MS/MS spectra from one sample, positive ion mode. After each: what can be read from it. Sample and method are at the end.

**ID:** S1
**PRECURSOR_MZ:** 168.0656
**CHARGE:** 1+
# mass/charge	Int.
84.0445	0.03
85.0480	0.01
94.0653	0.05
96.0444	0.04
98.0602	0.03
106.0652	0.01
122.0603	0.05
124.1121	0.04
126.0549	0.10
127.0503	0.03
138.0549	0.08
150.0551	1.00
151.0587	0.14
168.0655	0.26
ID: Ion formula C8H10NO3+; adduct and structure open. Possibly formed in the source. Observed at 1.0 min.
Peak assignments: 94.0653 = C6H8N+ (C2H2O3 lost) | 96.0444 = C5H6NO+ (C3H4O2 lost) | 122.0603 = C7H8NO+ (CH2O2 lost) | 126.0549 = C6H8NO2+ (C2H2O lost) | 138.0549 = C7H8NO2+ (CH2O lost) | 150.0551 = C8H8NO2+ (H2O lost) | 168.0655 = precursor

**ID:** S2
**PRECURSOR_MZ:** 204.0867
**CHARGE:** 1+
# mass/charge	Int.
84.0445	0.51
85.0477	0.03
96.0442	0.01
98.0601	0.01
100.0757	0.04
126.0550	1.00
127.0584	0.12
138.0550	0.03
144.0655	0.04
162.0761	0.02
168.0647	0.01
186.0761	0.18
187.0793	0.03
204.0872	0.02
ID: Ion formula C8H14NO5+; adduct and structure open. Likely class: Organooxygen compounds. Observed at 1.0 min.
Peak assignments: 84.0445 = C4H6NO+ (C4H8O4 lost) | 126.0550 = C6H8NO2+ (C2H6O3 lost) | 186.0761 = C8H12NO4+ (H2O lost) | 204.0872 = precursor

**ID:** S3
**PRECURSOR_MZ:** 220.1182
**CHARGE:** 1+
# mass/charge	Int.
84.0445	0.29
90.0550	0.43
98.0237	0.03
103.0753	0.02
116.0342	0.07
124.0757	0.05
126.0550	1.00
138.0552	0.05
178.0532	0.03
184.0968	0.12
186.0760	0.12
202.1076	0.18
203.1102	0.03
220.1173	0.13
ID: Ion C9H18NO5+, likely [M+H]+ of C9H17NO5; structure open. Observed at 1.1 min.
Peak assignments: 84.0445 = C4H6NO+ (C5H12O4 lost) | 90.0550 = C3H8NO2+ (C6H10O3 lost) | 116.0342 = C4H6NO3+ (C5H12O2 lost) | 124.0757 = C7H10NO+ (C2H8O4 lost) | 126.0550 = C6H8NO2+ (C3H10O3 lost) | 138.0552 = C7H8NO2+ (C2H10O3 lost) | 184.0968 = C9H14NO3+ (2 H2O lost) | 186.0760 = C8H12NO4+ (CH6O lost) | 202.1076 = C9H16NO4+ (H2O lost) | 220.1173 = precursor
Chance of each structure for C9H17NO5 [M+H]+: pantothenic acid, CC(C)(CO)C(O)C(=O)NCCC(=O)O 0.30 | N-(6-ethyl-2,4,5-trihydroxyoxan-3-yl)acetamide, CCC1OC(O)C(NC(C)=O)C(O)C1O 0.04 | something else 0.66

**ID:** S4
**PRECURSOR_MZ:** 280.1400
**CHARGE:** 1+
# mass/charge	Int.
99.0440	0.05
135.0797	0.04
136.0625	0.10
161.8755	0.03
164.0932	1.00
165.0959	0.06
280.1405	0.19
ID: Ion C12H18N5O3+, likely [M+H]+ of C12H17N5O3; structure open. Observed at 1.1 min.
Peak assignments: 99.0440 = C5H7O2+ (C7H11N5O lost) | 136.0625 = C5H6N5+ (C7H12O3 lost) | 164.0932 = C7H10N5+ (C5H8O3 lost) | 280.1405 = precursor
Chance of each structure for C12H17N5O3 [M+H]+: N6-Ethyl-deoxyadenosine, CCNc1ncnc2c1ncn2C1CC(O)C(CO)O1 0.19 | something else 0.81

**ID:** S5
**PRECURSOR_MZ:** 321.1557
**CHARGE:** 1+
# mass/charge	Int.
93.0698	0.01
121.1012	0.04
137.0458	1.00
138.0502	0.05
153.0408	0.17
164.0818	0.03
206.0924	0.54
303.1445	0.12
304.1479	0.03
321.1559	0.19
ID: Ion C15H21N4O4+, likely [M+H]+ of C15H20N4O4; structure open. Observed at 1.2 min.
Peak assignments: 121.1012 = C9H13+ | 137.0458 = C5H5N4O+ (C10H16O3 lost) | 153.0408 = C5H5N4O2+ (C10H16O2 lost) | 206.0924 = C10H12N3O2+ (C5H9NO2 lost) | 303.1445 = C15H19N4O3+ (H2O lost) | 321.1559 = precursor
Chance of each structure for C15H20N4O4 [M+H]+: O=C(O)CCCCCCCCC(=O)n1cnc2c(=O)[nH]cnc21 (in silico) 0.13 | something else 0.87

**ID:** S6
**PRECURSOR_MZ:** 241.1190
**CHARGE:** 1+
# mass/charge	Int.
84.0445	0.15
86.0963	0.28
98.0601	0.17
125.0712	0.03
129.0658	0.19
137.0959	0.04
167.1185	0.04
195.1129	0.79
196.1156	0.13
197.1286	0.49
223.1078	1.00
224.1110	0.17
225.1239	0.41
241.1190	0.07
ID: Ion C11H17N2O4+, likely [M+H]+ of C11H16N2O4; structure open. Observed at 1.2 min.
Peak assignments: 84.0445 = C4H6NO+ (C7H11NO3 lost) | 86.0963 = C5H12N+ (C6H5NO4 lost) | 98.0601 = C5H8NO+ (C6H9NO3 lost) | 129.0658 = C5H9N2O2+ (C6H8O2 lost) | 137.0959 = C9H13O+ (C2H4N2O3 lost) | 167.1185 = C9H15N2O+ (C2H2O3 lost) | 195.1129 = C10H15N2O2+ (CH2O2 lost) | 197.1286 = C10H17N2O2+ (CO2 lost) | 223.1078 = C11H15N2O3+ (H2O lost) | 241.1190 = precursor

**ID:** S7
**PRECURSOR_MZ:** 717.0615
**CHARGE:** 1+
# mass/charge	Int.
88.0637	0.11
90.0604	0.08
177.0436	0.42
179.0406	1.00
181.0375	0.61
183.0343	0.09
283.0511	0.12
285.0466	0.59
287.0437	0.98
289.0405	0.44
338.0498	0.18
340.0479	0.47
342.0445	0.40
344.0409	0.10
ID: Not annotated. Observed at 1.4 min.

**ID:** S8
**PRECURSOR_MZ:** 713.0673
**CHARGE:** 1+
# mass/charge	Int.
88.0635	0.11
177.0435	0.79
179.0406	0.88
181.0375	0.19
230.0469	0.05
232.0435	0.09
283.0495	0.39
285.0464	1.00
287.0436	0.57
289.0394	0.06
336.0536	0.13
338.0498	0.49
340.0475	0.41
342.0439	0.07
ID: No confident match or formula. Observed at 1.5 min.

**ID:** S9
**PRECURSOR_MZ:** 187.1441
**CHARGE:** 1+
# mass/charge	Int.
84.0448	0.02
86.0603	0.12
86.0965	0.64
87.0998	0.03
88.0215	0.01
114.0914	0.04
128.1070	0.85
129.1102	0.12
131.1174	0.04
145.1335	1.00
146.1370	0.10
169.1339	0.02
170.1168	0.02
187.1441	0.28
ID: Putatively N-(5-acetamidopentyl)acetamide (C9H18N2O2, [M+H]+): CC(=O)NCCCCCNC(C)=O. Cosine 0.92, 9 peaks. Observed at 1.6 min.
Peak assignments: 86.0965 = C5H12N+ (C4H7NO2 lost) | 114.0914 = C6H12NO+ (C3H7NO lost) | 128.1070 = C7H14NO+ (C2H5NO lost) | 131.1174 = C6H15N2O+ (C3H4O lost) | 145.1335 = C7H17N2O+ (C2H2O lost) | 169.1339 = C9H17N2O+ (H2O lost) | 187.1441 = precursor

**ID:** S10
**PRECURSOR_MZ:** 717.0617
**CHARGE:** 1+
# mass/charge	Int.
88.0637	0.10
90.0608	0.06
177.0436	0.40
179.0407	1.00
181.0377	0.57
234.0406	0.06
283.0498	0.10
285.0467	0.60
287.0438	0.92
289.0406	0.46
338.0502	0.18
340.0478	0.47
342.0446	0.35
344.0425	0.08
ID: Unassigned. Observed at 1.9 min.

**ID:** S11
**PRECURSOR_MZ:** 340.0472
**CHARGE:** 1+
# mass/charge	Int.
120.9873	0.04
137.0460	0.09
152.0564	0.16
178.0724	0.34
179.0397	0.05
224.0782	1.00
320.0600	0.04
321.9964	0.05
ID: Unassigned. Observed at 2.0 min.

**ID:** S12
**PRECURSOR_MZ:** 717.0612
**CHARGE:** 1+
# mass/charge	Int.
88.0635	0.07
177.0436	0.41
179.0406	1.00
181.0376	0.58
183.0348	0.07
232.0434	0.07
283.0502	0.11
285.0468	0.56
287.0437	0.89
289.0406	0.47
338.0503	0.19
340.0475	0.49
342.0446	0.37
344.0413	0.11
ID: No confident match or formula. Observed at 2.1 min.

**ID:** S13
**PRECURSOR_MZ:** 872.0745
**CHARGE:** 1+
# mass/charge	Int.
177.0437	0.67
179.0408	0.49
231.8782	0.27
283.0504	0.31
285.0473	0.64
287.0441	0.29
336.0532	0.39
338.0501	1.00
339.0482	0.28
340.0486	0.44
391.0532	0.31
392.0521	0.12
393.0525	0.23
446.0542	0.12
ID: No confident match or formula. Observed at 2.2 min.

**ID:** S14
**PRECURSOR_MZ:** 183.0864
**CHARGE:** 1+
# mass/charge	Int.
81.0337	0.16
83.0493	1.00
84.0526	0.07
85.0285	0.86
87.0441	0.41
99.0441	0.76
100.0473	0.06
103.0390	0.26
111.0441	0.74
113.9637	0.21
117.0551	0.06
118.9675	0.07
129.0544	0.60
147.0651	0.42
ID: Ion formula C6H15O6+; adduct and structure open. Observed at 2.3 min.
Peak assignments: 81.0337 = C5H5O+ (CH10O5 lost) | 83.0493 = C5H7O+ (CH8O5 lost) | 85.0285 = C4H5O2+ (C2H10O4 lost) | 87.0441 = C4H7O2+ (C2H8O4 lost) | 99.0441 = C5H7O2+ (CH8O4 lost) | 103.0390 = C4H7O3+ (C2H8O3 lost) | 111.0441 = C6H7O2+ (H8O4 lost) | 117.0551 = C5H9O3+ (CH6O3 lost) | 129.0544 = C6H9O3+ (3 H2O lost) | 147.0651 = C6H11O4+ (2 H2O lost)

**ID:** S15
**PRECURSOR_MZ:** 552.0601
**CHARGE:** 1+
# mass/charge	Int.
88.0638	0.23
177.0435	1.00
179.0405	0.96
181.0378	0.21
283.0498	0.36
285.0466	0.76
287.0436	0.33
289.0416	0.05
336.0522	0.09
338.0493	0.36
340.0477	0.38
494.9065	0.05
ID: Unassigned. Observed at 2.4 min.

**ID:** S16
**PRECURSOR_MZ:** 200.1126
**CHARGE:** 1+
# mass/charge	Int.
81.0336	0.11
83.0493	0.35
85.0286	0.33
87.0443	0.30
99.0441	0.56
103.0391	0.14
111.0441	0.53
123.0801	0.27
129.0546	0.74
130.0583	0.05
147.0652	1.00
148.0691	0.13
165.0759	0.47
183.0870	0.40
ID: Tentative: Mannitol (C6H14O6, [M+NH4]+), OCC(O)C(O)C(O)C(O)CO, or a close isomer. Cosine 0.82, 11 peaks. Observed at 2.4 min.
Peak assignments: 81.0336 = C5H5O+ (CH13NO5 lost) | 83.0493 = C5H7O+ (CH11NO5 lost) | 85.0286 = C4H5O2+ (C2H13NO4 lost) | 99.0441 = C5H7O2+ (CH11NO4 lost) | 103.0391 = C4H7O3+ (C2H11NO3 lost) | 111.0441 = C6H7O2+ (H11NO4 lost) | 129.0546 = C6H9O3+ (H9NO3 lost) | 147.0652 = C6H11O4+ (2 H2O + NH3 lost) | 165.0759 = C6H13O5+ (H2O + NH3 lost) | 183.0870 = C6H15O6+ (NH3 lost)

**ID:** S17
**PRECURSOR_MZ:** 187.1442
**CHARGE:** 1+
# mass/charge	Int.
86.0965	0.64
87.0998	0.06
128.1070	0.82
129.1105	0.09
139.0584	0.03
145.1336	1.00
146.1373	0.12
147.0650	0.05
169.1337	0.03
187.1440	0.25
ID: Putatively N-(5-acetamidopentyl)acetamide (C9H18N2O2, [M+H]+): CC(=O)NCCCCCNC(C)=O. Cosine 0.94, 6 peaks. Observed at 2.4 min.
Peak assignments: 86.0965 = C5H12N+ (C4H7NO2 lost) | 128.1070 = C7H14NO+ (C2H5NO lost) | 145.1336 = C7H17N2O+ (C2H2O lost) | 187.1440 = precursor

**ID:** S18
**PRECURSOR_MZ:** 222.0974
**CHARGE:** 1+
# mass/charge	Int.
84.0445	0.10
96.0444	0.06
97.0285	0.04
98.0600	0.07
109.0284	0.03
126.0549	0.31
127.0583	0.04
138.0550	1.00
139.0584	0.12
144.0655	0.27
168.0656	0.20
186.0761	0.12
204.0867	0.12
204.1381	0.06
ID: Level 2: N-acetylglucosamine | C8H15NO6 | [M+H]+ | OC1OC(CO)C(O)C(O)C1NC(C)=O The spectrum does not separate it from N-Acetyl-D-Mannosamine (CC(O)=NC(C=O)C(O)C(O)C(O)CO). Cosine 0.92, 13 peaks. Observed at 2.6 min.
Peak assignments: 84.0445 = C4H6NO+ (C4H10O5 lost) | 96.0444 = C5H6NO+ (C3H10O5 lost) | 97.0285 = C5H5O2+ (C3H11NO4 lost) | 98.0600 = C5H8NO+ (C3H8O5 lost) | 109.0284 = C6H5O2+ (C2H11NO4 lost) | 126.0549 = C6H8NO2+ (C2H8O4 lost) | 138.0550 = C7H8NO2+ (CH8O4 lost) | 144.0655 = C6H10NO3+ (C2H6O3 lost) | 168.0656 = C8H10NO3+ (3 H2O lost) | 186.0761 = C8H12NO4+ (2 H2O lost) | 204.0867 = C8H14NO5+ (H2O lost)

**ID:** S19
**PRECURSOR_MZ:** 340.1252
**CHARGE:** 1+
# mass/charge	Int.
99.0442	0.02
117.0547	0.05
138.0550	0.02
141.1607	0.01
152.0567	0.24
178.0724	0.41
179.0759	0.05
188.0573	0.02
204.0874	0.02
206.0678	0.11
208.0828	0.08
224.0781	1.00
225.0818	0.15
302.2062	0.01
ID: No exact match. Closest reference: N2-(S)-Propano-deoxyguanosine, CC1CC(O)n2c(nc3c(ncn3C3CC(O)C(CO)O3)c2=O)N1 ([M+H]+ 338.1459), shifted by +1.9793 (+O -CH2). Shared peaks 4, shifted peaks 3. So [M+H]+ of C13H17N5O6. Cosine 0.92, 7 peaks. Observed at 2.7 min.
Peak assignments: 99.0442 = C5H7O2+ | 117.0547 = C5H9O3+ | 152.0567 = C5H6N5O+ (C8H12O5 lost) | 178.0724 = C7H8N5O+ (C6H10O5 lost) | 206.0678 = C8H8N5O2+ (C5H10O4 lost) | 224.0781 = C8H10N5O3+ (C5H8O3 lost)

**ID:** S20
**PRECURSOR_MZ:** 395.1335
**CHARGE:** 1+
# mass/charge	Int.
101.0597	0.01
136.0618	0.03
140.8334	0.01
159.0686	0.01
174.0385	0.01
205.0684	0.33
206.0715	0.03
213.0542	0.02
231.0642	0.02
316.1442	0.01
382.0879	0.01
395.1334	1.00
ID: No confident match or formula. Observed at 2.8 min.

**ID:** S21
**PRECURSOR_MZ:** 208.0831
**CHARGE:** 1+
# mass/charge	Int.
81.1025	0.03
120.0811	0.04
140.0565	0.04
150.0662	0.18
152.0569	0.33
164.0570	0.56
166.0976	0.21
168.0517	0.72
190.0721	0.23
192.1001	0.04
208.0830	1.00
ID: Ion C8H10N5O2+, likely [M+H]+ of C8H9N5O2; structure open. Observed at 2.9 min.
Peak assignments: 150.0662 = C7H8N3O+ (CH2N2O lost) | 152.0569 = C5H6N5O+ (C3H4O lost) | 164.0570 = C6H6N5O+ (C2H4O lost) | 168.0517 = C5H6N5O2+ (C3H4 lost) | 190.0721 = C8H8N5O+ (H2O lost) | 208.0830 = precursor
Chance of each structure for C8H9N5O2 [M+H]+: 1,N2-8-Hydroxypropano-guanine, O=c1c2[nH]cnc2nc2n1C(O)CCN2 0.27 | N-(6-oxo-1,7-dihydropurin-2-yl)propanamide, CCC(=O)Nc1nc2nc[nH]c2c(=O)[nH]1 0.06 | 2-amino-9-(3-hydroxyprop-1-enyl)-1H-purin-6-one, Nc1nc2c(ncn2C=CCO)c(=O)[nH]1 0.05 | 2-amino-9-(2-oxopropyl)-1H-purin-6-one, CC(=O)Cn1cnc2c(=O)[nH]c(N)nc21 0.04 | something else 0.58

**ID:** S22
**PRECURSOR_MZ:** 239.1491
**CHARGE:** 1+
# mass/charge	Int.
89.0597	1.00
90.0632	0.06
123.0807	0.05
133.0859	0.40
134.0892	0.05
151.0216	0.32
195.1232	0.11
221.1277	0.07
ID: Ion C10H23O6+, likely [M+H]+ of C10H22O6; structure open. Likely class: Organooxygen compounds. Observed at 2.9 min.
Peak assignments: 89.0597 = C4H9O2+ (C6H14O4 lost) | 123.0807 = C8H11O+ (C2H12O5 lost) | 133.0859 = C6H13O3+ (C4H10O3 lost) | 195.1232 = C8H19O5+ (C2H4O lost)
Chance of each structure for C10H22O6 [M+H]+: pentaethylene glycol, OCCOCCOCCOCCOCCO 0.30 | something else 0.70

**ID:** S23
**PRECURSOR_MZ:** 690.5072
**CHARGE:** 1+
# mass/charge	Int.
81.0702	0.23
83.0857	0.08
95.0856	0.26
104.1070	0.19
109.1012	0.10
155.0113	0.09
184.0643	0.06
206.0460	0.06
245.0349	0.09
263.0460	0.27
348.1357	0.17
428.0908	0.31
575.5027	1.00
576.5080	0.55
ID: Ion formula C37H73NO8P+; adduct and structure open. Likely class: Glycerophospholipids. Observed at 3.4 min.
Peak assignments: 81.0702 = C6H9+ | 83.0857 = C6H11+ | 95.0856 = C7H11+ | 109.1012 = C8H13+ | 155.0113 = C3H8O5P+ | 263.0460 = C13H12O4P+

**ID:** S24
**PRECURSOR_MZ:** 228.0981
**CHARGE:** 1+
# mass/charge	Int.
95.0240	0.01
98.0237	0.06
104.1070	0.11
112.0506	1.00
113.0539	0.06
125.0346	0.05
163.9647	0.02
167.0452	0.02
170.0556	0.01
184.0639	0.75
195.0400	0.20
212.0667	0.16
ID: Ion C9H14N3O4+, likely [M+H]+ of C9H13N3O4; structure open. Observed at 3.4 min.
Peak assignments: 98.0237 = C4H4NO2+ (C5H10N2O2 lost) | 112.0506 = C4H6N3O+ (C5H8O3 lost) | 125.0346 = C5H5N2O2+ (C4H9NO2 lost) | 212.0667 = C8H10N3O4+ (CH4 lost)
Chance of each structure for C9H13N3O4 [M+H]+: Deoxycytidine, N=c1ccn(C2CC(O)C(CO)O2)c(O)n1 0.46 | CC1OC(n2ccc(N)nc2=O)C(O)C1O 0.06 | Pentopyranine-C, N=c1ccn(C2OCC(O)CC2O)c(O)n1 0.04 | something else 0.44

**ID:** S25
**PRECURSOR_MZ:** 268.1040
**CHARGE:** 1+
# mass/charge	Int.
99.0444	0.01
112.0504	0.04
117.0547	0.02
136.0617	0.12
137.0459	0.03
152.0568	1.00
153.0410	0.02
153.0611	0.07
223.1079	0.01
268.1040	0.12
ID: Ion formula C10H14N5O4+; adduct and structure open. Likely class: Purine nucleosides. Observed at 3.4 min.
Peak assignments: 136.0617 = C5H6N5+ (C5H8O4 lost) | 152.0568 = C5H6N5O+ (C5H8O3 lost) | 268.1040 = precursor

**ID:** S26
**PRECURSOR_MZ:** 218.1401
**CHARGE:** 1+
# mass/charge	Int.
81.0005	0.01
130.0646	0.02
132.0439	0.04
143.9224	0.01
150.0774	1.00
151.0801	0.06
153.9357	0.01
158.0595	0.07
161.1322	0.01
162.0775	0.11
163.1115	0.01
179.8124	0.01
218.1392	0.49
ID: Ion C11H16N5+, likely [M+H]+ of C11H15N5; structure open. Observed at 3.5 min.
Peak assignments: 150.0774 = C6H8N5+ (C5H8 lost) | 162.0775 = C7H8N5+ (C4H8 lost) | 218.1392 = precursor
Chance of each structure for C11H15N5 [M+H]+: 9-methyl-N-(3-methylbut-2-enyl)purin-6-amine, CC(C)=CCNc1ncnc2c1ncn2C 0.26 | N-methyl-N-(3-methylbut-2-enyl)-7H-purin-6-amine, CC(C)=CCN(C)c1ncnc2nc[nH]c12 0.11 | CC(C)=CCNc1ncnc2c1cnn2C 0.08 | 7-methyl-N-(3-methylbut-2-enyl)purin-6-amine, CC(C)=CCNc1ncnc2ncn(C)c12 0.07 | something else 0.48

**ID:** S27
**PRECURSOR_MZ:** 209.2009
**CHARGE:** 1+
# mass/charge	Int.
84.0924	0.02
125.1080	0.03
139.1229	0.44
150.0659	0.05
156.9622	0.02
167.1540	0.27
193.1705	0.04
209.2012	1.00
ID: Ion formula C13H25N2+; adduct and structure open. Observed at 3.5 min.
Peak assignments: 125.1080 = C7H13N2+ (C6H12 lost) | 139.1229 = C8H15N2+ (C5H10 lost) | 167.1540 = C10H19N2+ (C3H6 lost) | 193.1705 = C12H21N2+ (CH4 lost) | 209.2012 = precursor

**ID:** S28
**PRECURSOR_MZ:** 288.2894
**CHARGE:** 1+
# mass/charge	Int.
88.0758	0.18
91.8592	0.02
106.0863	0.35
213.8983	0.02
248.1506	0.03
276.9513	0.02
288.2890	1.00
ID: Ion formula C17H38NO2+; adduct and structure open. Observed at 3.6 min.
Peak assignments: 88.0758 = C4H10NO+ | 106.0863 = C4H12NO2+ (C13H26 lost) | 288.2890 = precursor
Chance of each structure for C17H34O2 [M+NH4]+: Methyl hexadecanoate, CCCCCCCCCCCCCCCC(=O)OC 0.30 | FA 17:0, CCCCCCCCCCCCCCCCC(=O)O 0.12 | something else 0.58

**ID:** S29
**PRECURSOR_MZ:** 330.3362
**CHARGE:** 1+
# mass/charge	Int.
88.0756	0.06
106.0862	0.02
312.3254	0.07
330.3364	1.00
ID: Ion formula C20H44NO2+; adduct and structure open. Observed at 3.6 min.
Peak assignments: 312.3254 = C20H42NO+ (H2O lost) | 330.3364 = precursor

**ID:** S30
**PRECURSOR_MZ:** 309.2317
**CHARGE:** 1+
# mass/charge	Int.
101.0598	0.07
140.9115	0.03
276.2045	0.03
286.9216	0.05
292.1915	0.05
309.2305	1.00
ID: No confident match or formula. Observed at 3.6 min.

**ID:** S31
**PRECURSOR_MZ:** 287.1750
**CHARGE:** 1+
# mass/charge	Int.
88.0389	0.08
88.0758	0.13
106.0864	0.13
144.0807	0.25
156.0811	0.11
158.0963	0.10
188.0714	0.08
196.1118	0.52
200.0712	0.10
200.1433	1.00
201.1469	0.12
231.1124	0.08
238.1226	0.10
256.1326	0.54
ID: Ion C17H23N2O2+, likely [M+H]+ of C17H22N2O2; structure open. Observed at 3.8 min.
Peak assignments: 88.0389 = C3H6NO2+ (C14H17N lost) | 88.0758 = C4H10NO+ (C13H13NO lost) | 106.0864 = C4H12NO2+ (C13H11N lost) | 144.0807 = C10H10N+ (C7H13NO2 lost) | 156.0811 = C11H10N+ (C6H13NO2 lost) | 158.0963 = C11H12N+ (C6H11NO2 lost) | 188.0714 = C11H10NO2+ (C6H13N lost) | 196.1118 = C14H14N+ (C3H9NO2 lost) | 200.0712 = C12H10NO2+ (C5H13N lost) | 200.1433 = C14H18N+ (C3H5NO2 lost) | 231.1124 = C13H15N2O2+ (C4H8 lost) | 238.1226 = C16H16NO+ (CH7NO lost) | 256.1326 = C16H18NO2+ (CH5N lost)
Chance of each structure for C17H22N2O2 [M+H]+: CNC(Cc1c[nH]c2cccc(CC=C(C)C)c12)C(=O)O 0.27 | CC(C)=CCC12CC(C(=O)O)N(C)C1Nc1ccccc12 (in silico) 0.05 | something else 0.68

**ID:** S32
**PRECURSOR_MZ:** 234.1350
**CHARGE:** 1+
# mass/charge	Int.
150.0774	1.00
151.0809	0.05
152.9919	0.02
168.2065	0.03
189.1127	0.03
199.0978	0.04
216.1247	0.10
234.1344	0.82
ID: Ion C11H16N5O+, likely [M+H]+ of C11H15N5O; structure open. Observed at 3.9 min.
Peak assignments: 150.0774 = C6H8N5+ (C5H8O lost) | 216.1247 = C11H14N5+ (H2O lost) | 234.1344 = precursor
Chance of each structure for C11H15N5O [M+H]+: 2-methyl-4-[(9-methylpurin-6-yl)amino]but-2-en-1-ol, CC(=CCNc1ncnc2c1ncn2C)CO 0.30 | 2-methyl-4-[(7-methylpurin-6-yl)amino]but-2-en-1-ol, CC(=CCNc1ncnc2ncn(C)c12)CO 0.04 | CC(=CCNc1ncn(C)c2ncnc1-2)CO (in silico) 0.04 | CC(=CCN(C)c1ncnc2nc[nH]c12)CO (in silico) 0.03 | something else 0.59

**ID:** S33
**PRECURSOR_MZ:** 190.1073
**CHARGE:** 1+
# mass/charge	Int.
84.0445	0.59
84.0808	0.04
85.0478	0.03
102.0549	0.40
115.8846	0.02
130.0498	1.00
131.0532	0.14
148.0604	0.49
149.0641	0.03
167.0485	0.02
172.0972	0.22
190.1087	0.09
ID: Ion formula C8H16NO4+; adduct and structure open. Observed at 4.0 min.
Peak assignments: 84.0445 = C4H6NO+ (C4H10O3 lost) | 84.0808 = C5H10N+ (C3H6O4 lost) | 102.0549 = C4H8NO2+ (C4H8O2 lost) | 130.0498 = C5H8NO3+ (C3H8O lost) | 148.0604 = C5H10NO4+ (C3H6 lost) | 172.0972 = C8H14NO3+ (H2O lost) | 190.1087 = precursor

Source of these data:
Species: Homo sapiens
Acquired on: Q Exactive
Study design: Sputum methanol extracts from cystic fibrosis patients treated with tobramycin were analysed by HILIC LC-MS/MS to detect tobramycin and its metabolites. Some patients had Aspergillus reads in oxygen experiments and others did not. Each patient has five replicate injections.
Extract: methanol, then water/methanol 4:1
Clinical group: cystic fibrosis
Aspergillus reads: present
Treatment: tobramycin
Material: sputum
Method: HILIC positive DDA Q Exactive
Data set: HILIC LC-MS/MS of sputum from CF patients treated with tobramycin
Tags: Cystic fibrosis, HILIC, Sputum
